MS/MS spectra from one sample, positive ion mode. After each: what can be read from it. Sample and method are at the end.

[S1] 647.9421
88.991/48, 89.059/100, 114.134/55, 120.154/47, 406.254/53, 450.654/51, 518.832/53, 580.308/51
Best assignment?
No annotation. Eluted at 63 s. Collision energy 35.

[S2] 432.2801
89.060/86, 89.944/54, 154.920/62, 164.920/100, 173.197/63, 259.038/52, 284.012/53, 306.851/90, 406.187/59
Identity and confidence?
No annotation. Eluted at 63 s. Collision energy 35.

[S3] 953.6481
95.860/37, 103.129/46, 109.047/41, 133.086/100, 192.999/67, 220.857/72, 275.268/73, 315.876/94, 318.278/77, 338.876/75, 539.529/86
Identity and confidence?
Not annotated. Eluted at 71 s. Collision energy 35.

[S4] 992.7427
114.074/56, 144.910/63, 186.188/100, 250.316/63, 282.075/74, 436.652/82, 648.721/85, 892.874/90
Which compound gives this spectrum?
Unassigned. Eluted at 71 s. Collision energy 35.

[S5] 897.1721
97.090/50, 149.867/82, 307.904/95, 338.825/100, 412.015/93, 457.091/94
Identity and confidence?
No annotation. Eluted at 72 s. Collision energy 35.

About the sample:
Mass spectrometer: Obitrap ID-X Tribrid
Method: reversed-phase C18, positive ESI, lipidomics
Run type: pooled QC
Run details: material: Bone
Study: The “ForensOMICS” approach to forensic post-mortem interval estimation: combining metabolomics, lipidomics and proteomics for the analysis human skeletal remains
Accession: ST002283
